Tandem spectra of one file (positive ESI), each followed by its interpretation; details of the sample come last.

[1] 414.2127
strong (>30%): 259.1324 273.1487 [C17H21O3+] 287.1280 [C17H19O4+] 301.1431 [C18H21O4+] 315.1586 [C19H23O4+ loss of CH9NO4] 319.1542 [C18H23O5+ loss of C2H9NO3] 333.1696 [C19H25O5+ loss of CH7NO3] 347.1495 [C19H23O6+ loss of CH9NO2] 351.1806 [C19H27O6+ loss of CH5NO2] 361.1646 [C20H25O6+ loss of 2 H2O + NH3] 365.1600 [C19H25O7+ loss of CH7NO] 379.1368 379.1758 [C20H27O7+ loss of H2O + NH3] 397.1897
Call: Ion C20H32NO8+, likely [M+NH4]+ of C20H28O8; structure open. Estimated probability 0.99. Retention 6.5 min.

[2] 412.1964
strong (>30%): 271.1330 [C17H19O3+] 299.1280 [C18H19O4+] 317.1389 [C18H21O5+ loss of C2H9NO3] 331.1545 [C19H23O5+ loss of CH7NO3] 345.1338 [C19H21O6+ loss of CH9NO2] 349.1656 [C19H25O6+ loss of CH5NO2] 359.1496 [C20H23O6+ loss of 2 H2O + NH3] 363.1446 [C19H23O7+ loss of CH7NO] 377.1603 [C20H25O7+ loss of H2O + NH3] 377.1981 394.1266 395.1706 [C20H27O8+ loss of NH3]
medium (5-30%): 285.1488 [C18H21O3+] 359.1865
Call: Ion C20H30NO8+, likely [M+NH4]+ of C20H26O8; structure open. Estimated probability 0.98. Retention 6.6 min.

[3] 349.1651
strong (>30%): 183.1167 [C14H15+] 225.1273 [C16H17O+] 229.1222 [C15H17O2+] 243.1382 [C16H19O2+] 250.1153 257.1538 [C17H21O2+ loss of C2H4O4] 271.1334 [C17H19O3+ loss of C2H6O3] 285.1486 [C18H21O3+ loss of CH2O2 + H2O] 289.1438 [C17H21O4+ loss of C2H4O2] 303.1590 [C18H23O4+ loss of CH2O2] 313.1434 [C19H21O4+ loss of 2 H2O] 331.1541 [C19H23O5+ loss of H2O] 331.1907 349.1646 [C19H25O6+ (precursor)]
Call: Composition C19H25O6+; not identified further. Estimated probability 1.00. Retention 6.6 min.

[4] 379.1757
strong (>30%): 213.1275 [C15H17O+] 227.1070 [C15H15O2+] 241.1222 [C16H17O2+] 255.1376 [C17H19O2+] 273.1483 [C17H21O3+] 283.1325 [C18H19O3+ loss of C2H8O4] 287.1279 [C17H19O4+ loss of C3H8O3] 287.1635 [C18H23O3+ loss of C2H4O4] 301.1434 [C18H21O4+ loss of C2H6O3] 315.1585 [C19H23O4+ loss of CH2O2 + H2O] 333.1694 [C19H25O5+ loss of CH2O2] 343.1542 [C20H23O5+ loss of 2 H2O] 361.1650 [C20H25O6+ loss of H2O] 379.1760 [C20H27O7+ (precursor)]
Call: Composition C20H27O7+; not identified further. Estimated probability 1.00. Retention 6.6 min.

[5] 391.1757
strong (>30%): 149.0233 [C8H5O3+] 313.1432 [C19H21O4+ loss of C2H6O3] 327.1589 [C20H23O4+ loss of CH2O2 + H2O] 345.1706 [C20H25O5+ loss of CH2O2] 373.1651 [C21H25O6+ loss of H2O] 391.1758 [C21H27O7+ (precursor)]
medium (5-30%): 157.1009 [C12H13+] 225.1284 [C16H17O+] 267.1380 [C18H19O2+] 281.1538 [C19H21O2+] 285.1486 [C18H21O3+] 299.1644 [C19H23O3+ loss of C2H4O4] 331.1542 [C19H23O5+ loss of C2H4O2] 355.1539 [C21H23O5+ loss of 2 H2O]
Call: Composition C21H27O7+; not identified further. Estimated probability 1.00. Retention 6.6 min.

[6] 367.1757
strong (>30%): 173.0963 [C12H13O+] 187.1120 [C13H15O+] 215.1068 [C14H15O2+] 229.1224 [C15H17O2+] 243.1387 [C16H19O2+] 257.1176 [C16H17O3+] 271.1331 [C17H19O3+ loss of C2H8O4] 285.1489 [C18H21O3+ loss of CH6O4] 289.1436 [C17H21O4+ loss of C2H6O3] 303.1591 [C18H23O4+ loss of CH2O2 + H2O] 331.1543 [C19H23O5+ loss of 2 H2O] 349.1650 [C19H25O6+ loss of H2O] 350.1667 367.1768 [C19H27O7+ (precursor)]
Call: Composition C19H27O7+; not identified further. Estimated probability 1.00. Retention 6.6 min.

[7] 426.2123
strong (>30%): 313.1434 [C19H21O4+] 331.1539 [C19H23O5+ loss of C2H9NO3] 345.1703 [C20H25O5+ loss of CH7NO3] 359.1492 [C20H23O6+ loss of CH9NO2] 363.1808 [C20H27O6+ loss of CH5NO2] 373.1649 [C21H25O6+ loss of 2 H2O + NH3] 391.1758 [C21H27O7+ loss of H2O + NH3] 409.1894
medium (5-30%): 285.1486 [C18H21O3+] 299.1641 [C19H23O3+] 327.1591 [C20H23O4+ loss of CH9NO4] 349.1650 [C19H25O6+ loss of C2H7NO2] 377.1621 391.1366
Call: Ion C21H32NO8+, likely [M+NH4]+ of C21H28O8; structure open. Estimated probability 0.95. Retention 6.6 min.

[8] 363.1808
strong (>30%): 197.1327 [C15H17+] 243.1375 [C16H19O2+] 257.1540 [C17H21O2+] 271.1666 285.1485 [C18H21O3+ loss of C2H6O3] 299.1646 [C19H23O3+ loss of CH2O2 + H2O] 301.8984 303.1593 [C18H23O4+ loss of C2H4O2] 317.1384 [C18H21O5+ loss of C2H6O] 317.1747 [C19H25O4+ loss of CH2O2] 327.1591 [C20H23O4+ loss of 2 H2O] 345.1328 345.1707 [C20H25O5+ loss of H2O] 363.1814 [C20H27O6+ (precursor)]
Call: Composition C20H27O6+; not identified further. Estimated probability 1.00. Retention 6.6 min.

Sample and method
Source given for the study: environmental samples
MS platform: Q Exactive
This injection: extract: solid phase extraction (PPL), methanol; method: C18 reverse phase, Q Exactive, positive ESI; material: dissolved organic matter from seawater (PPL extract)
Title: Lab ETNP 2017 and 2018
Tags: DOM, marine metabolomes
